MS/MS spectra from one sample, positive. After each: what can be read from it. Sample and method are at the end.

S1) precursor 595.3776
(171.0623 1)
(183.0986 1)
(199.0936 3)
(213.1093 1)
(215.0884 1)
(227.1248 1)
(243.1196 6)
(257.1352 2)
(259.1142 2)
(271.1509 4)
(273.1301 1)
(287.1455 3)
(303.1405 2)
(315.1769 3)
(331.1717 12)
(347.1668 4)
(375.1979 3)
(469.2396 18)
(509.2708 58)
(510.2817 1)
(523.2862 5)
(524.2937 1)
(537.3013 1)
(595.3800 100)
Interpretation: Fragment formulas: 523.2862 C26H44NaO9+, 509.2708 C25H42NaO9+, 469.2396 C22H38NaO9+, 331.1717 C14H28NaO7+, 271.1509 C12H24NaO5+, 243.1196 C10H20NaO5+. C31H56NaO9+; most likely C31H56O9 as [M+Na]+. No structure assigned. Class: Benzene and substituted derivatives. Elutes at 5.7 min.
Ranked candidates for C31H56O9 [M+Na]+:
  CCCCCCC(C)(C)c1ccc(OCCOCCOCCOCCOCCOCCOCCOCCO)cc1, p=24%
  CCC(C)(C)CC(C)(C)c1ccc(OCCOCCOCCOCCOCCOCCOCCOCCO)cc1 (in silico), p=4%
  CCC(C)CCC(CC)c1ccc(OCCOCCOCCOCCOCCOCCOCCOCCO)cc1, p=3%
  something else, p=69%

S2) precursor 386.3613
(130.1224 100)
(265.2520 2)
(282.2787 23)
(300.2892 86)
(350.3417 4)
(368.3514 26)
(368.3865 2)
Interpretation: C23H48NO3+; most likely C23H47NO3 as [M+H]+. No structure assigned. Elutes at 5.6 min.

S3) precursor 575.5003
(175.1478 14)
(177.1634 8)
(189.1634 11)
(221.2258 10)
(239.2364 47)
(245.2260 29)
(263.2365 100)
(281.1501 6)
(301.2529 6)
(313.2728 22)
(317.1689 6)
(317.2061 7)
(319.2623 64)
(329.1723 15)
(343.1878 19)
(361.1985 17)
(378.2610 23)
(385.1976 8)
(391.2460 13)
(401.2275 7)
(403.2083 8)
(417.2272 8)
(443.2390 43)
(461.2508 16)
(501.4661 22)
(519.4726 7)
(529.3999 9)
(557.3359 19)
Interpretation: The ion is C37H67O4+. Elutes at 5.0 min.

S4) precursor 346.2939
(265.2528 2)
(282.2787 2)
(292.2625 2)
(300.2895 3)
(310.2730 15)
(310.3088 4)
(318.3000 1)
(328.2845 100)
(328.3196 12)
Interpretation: C19H40NO4+; most likely C19H39NO4 as [M+H]+. No structure assigned. Elutes at 5.4 min.

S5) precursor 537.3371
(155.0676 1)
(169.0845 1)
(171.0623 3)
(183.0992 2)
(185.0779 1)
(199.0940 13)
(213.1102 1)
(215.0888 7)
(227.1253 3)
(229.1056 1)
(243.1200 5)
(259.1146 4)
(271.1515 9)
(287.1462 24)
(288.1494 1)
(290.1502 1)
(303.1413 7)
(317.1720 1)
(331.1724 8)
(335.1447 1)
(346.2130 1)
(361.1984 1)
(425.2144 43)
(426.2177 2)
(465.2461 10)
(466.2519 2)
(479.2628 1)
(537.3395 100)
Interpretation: C28H50NaO8+; most likely C28H50O8 as [M+Na]+. No structure assigned. Class: Benzene and substituted derivatives. Elutes at 5.3 min.
Ranked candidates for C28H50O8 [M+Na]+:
  CC(C)(C)CC(C)(C)c1ccc(OCCOCCOCCOCCOCCOCCOCCO)cc1, p=48%
  something else, p=52%

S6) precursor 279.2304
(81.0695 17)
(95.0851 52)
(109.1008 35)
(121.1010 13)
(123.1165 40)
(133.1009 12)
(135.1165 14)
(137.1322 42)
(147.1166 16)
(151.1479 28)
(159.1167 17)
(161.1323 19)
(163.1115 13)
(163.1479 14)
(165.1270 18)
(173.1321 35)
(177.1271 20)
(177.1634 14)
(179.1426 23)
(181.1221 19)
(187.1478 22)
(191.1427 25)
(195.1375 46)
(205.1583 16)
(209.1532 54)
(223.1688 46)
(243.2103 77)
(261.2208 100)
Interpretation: C18H30O2, seen as [M+H]+: FA 18:3. (fatty acid). Elutes at 4.9 min.

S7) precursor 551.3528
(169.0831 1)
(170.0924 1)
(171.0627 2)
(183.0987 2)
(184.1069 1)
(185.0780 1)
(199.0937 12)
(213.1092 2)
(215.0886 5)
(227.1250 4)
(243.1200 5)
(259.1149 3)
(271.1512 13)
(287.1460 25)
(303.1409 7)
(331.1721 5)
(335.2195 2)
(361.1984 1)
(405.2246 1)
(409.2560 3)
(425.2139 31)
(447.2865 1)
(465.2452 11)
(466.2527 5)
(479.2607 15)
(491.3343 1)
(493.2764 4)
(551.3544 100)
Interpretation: Assigned ions: 479.2607 C24H40NaO8+, 425.2139 C20H34NaO8+, 287.1460 C12H24NaO6+, 271.1512 C12H24NaO5+. C29H52NaO8+; most likely C29H52O8 as [M+Na]+. No structure assigned. Class: Benzene and substituted derivatives. Elutes at 5.7 min.
Ranked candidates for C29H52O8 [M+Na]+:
  CCCCCCC(C)(C)c1ccc(OCCOCCOCCOCCOCCOCCOCCO)cc1, p=30%
  CCC(C)(C)CC(C)(C)c1ccc(OCCOCCOCCOCCOCCOCCOCCO)cc1 (in silico), p=6%
  something else, p=64%

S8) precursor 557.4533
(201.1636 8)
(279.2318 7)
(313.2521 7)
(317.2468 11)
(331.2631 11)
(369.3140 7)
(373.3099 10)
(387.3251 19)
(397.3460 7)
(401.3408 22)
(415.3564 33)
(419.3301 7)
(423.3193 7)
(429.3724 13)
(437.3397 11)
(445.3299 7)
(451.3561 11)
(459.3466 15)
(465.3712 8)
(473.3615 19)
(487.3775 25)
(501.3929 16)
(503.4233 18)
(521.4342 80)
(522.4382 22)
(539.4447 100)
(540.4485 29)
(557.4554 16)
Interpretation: The ion is C36H61O4+. Class: Fatty Acyls. Elutes at 5.0 min.

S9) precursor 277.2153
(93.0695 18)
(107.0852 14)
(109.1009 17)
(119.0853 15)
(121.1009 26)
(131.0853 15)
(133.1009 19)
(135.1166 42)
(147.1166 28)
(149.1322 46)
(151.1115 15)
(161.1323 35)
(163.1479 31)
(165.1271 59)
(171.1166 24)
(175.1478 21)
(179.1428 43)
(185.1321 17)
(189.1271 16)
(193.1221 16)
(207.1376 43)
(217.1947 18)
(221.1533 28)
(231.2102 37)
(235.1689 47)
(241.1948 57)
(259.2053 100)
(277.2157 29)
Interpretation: C18H29O2+; most likely C18H28O2 as [M+H]+. No structure assigned. Class: Fatty Acyls. Elutes at 5.3 min.

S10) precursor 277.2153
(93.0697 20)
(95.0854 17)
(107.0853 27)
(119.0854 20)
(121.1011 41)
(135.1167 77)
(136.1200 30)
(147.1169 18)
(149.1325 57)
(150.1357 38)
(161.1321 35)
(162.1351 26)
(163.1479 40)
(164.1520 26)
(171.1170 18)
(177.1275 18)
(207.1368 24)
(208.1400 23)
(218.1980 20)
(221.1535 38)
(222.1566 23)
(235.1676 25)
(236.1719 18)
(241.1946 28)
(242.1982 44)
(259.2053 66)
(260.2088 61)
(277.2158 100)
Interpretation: The ion is C18H29O2+. Elutes at 5.2 min.

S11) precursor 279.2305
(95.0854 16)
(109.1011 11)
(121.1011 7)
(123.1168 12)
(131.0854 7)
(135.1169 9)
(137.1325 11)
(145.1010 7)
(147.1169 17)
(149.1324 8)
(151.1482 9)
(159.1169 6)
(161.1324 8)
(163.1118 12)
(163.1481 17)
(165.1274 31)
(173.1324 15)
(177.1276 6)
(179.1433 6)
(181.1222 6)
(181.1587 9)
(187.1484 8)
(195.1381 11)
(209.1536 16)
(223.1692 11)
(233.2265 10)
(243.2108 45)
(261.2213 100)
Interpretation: Ion formula probably C18H31O2+. Elutes at 5.5 min.

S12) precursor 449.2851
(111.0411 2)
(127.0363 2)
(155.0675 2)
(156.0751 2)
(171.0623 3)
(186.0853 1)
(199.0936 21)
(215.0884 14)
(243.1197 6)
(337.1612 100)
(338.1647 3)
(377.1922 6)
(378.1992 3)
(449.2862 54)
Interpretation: C24H42NaO6+; most likely C24H42O6 as [M+Na]+. No structure assigned. Class: Benzene and substituted derivatives. Elutes at 5.3 min.
Ranked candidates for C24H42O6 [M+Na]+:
  CC(C)(C)CC(C)(C)c1ccc(OCCOCCOCCOCCOCCO)cc1, p=47%
  something else, p=53%

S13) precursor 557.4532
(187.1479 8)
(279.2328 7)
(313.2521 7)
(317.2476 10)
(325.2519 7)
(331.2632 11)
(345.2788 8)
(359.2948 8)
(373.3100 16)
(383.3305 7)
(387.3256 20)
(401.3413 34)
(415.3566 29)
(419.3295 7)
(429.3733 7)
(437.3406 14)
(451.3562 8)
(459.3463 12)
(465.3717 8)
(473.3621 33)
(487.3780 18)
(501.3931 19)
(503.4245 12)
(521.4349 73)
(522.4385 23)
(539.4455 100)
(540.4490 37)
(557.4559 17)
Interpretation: Fragments: 539.4455 C36H59O3+, 521.4349 C36H57O2+, 401.3413 C27H45O2+. The ion is C36H61O4+. Class: Fatty Acyls. Elutes at 5.0 min.

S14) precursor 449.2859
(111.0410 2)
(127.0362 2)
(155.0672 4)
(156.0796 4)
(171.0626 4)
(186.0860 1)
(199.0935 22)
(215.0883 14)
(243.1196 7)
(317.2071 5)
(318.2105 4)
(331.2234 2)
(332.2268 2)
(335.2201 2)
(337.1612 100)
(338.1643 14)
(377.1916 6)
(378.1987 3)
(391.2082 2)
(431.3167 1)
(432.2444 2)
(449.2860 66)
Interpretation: C24H42NaO6+; most likely C24H42O6 as [M+Na]+. No structure assigned. Class: Benzene and substituted derivatives. Elutes at 5.4 min.
Ranked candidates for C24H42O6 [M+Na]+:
  CC(C)(C)CC(C)(C)c1ccc(OCCOCCOCCOCCOCCO)cc1, p=47%
  something else, p=53%

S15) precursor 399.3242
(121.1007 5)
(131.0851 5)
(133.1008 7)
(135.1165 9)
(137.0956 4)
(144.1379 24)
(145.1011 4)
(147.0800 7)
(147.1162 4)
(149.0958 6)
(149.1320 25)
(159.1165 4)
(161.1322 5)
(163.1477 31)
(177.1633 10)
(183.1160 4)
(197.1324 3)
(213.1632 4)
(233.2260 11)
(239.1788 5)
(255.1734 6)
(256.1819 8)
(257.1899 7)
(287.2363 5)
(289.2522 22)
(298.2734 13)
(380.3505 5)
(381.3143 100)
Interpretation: Ion formula probably C27H43O2+. Elutes at 5.6 min.

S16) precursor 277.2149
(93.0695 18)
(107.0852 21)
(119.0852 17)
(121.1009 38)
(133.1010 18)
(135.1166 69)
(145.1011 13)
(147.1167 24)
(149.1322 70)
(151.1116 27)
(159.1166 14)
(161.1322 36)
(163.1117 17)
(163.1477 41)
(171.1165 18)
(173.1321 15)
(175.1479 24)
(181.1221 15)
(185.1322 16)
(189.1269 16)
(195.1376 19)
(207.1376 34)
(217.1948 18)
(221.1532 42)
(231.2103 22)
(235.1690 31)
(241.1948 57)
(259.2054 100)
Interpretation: Fragment formulas: 259.2054 C18H27O+, 241.1948 C18H25+, 149.1322 C11H17+, 135.1166 C10H15+. The ion is C18H29O2+. Class: Fatty Acyls. Elutes at 5.2 min.

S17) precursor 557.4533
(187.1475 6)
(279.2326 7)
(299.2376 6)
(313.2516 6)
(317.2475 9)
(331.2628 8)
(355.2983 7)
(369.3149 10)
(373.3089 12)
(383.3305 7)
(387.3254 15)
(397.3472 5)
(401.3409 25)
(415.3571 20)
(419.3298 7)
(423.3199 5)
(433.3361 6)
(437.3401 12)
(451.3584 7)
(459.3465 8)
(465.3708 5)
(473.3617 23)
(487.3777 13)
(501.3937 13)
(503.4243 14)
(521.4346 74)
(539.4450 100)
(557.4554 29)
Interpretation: Fragments: 539.4450 C36H59O3+, 521.4346 C36H57O2+, 401.3409 C27H45O2+. The ion is C36H61O4+. Class: Fatty Acyls. Elutes at 5.0 min.

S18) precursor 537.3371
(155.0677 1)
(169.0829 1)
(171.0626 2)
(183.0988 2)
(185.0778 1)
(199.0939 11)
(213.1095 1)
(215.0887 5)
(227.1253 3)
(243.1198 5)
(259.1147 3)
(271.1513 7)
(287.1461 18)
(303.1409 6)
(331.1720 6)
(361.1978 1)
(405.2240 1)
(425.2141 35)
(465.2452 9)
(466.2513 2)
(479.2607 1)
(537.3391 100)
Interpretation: Assigned ions: 465.2452 C23H38NaO8+, 425.2141 C20H34NaO8+, 287.1461 C12H24NaO6+, 199.0939 C8H16NaO4+. C28H50NaO8+; most likely C28H50O8 as [M+Na]+. No structure assigned. Class: Benzene and substituted derivatives. Elutes at 5.3 min.
Ranked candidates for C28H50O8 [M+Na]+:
  CC(C)(C)CC(C)(C)c1ccc(OCCOCCOCCOCCOCCOCCOCCO)cc1, p=48%
  something else, p=52%

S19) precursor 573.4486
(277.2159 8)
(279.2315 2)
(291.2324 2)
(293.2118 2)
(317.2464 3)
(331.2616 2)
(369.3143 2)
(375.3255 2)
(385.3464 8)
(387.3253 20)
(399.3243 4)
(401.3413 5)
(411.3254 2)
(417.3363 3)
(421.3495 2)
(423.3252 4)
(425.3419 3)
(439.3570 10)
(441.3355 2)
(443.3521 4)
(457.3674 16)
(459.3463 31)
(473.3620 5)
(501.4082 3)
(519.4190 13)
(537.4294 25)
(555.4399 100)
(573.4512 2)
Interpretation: The ion is C36H61O5+. Elutes at 5.2 min.

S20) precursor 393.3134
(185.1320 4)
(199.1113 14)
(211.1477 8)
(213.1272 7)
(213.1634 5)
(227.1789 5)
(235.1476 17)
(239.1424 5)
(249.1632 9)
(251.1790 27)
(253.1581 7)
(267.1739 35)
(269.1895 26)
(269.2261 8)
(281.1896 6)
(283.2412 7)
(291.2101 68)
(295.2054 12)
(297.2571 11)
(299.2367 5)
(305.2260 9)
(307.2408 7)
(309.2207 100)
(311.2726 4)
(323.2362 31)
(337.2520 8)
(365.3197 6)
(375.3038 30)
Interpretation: The ion is C28H41O+. Class: Steroids and steroid derivatives. Elutes at 5.6 min.

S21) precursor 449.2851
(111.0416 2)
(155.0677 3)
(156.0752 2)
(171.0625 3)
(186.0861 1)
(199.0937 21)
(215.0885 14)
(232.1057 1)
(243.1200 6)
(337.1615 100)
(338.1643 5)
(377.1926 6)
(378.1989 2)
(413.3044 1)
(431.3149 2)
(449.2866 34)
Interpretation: C24H42NaO6+; most likely C24H42O6 as [M+Na]+. No structure assigned. Class: Benzene and substituted derivatives. Elutes at 5.3 min.
Ranked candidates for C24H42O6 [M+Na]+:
  CC(C)(C)CC(C)(C)c1ccc(OCCOCCOCCOCCOCCO)cc1, p=47%
  something else, p=53%

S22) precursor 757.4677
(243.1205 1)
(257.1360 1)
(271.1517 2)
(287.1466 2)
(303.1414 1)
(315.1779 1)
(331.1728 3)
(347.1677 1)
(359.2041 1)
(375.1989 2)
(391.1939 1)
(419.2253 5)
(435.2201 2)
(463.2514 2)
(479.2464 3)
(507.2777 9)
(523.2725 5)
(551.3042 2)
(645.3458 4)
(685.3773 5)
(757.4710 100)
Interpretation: C38H70NaO13+; most likely C38H70O13 as [M+Na]+. No structure assigned. Class: Benzene and substituted derivatives. Elutes at 5.3 min.
Ranked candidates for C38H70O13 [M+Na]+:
  CC(C)(C)CC(C)(C)c1ccc(OCCOCCOCCOCCOCCOCCOCCOCCOCCOCCOCCOCCO)cc1, p=45%
  something else, p=55%

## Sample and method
Species: Aspergillus sp. 3G and Phellinus noxius
Acquired on: LTQ Orbitrap Elite
Preparation in this study: Coculture extract analysed by LC-MS/MS on an LTQ Orbitrap Elite in positive mode.
Method: positive mode, LTQ Orbitrap Elite
Strain: 3G
Treatment: co-culture with Phellinus noxius
Title: Aspergillus 3G cocultured with Phellinus noxius
Tags: Aspergillus, Phellinus, fellutamides
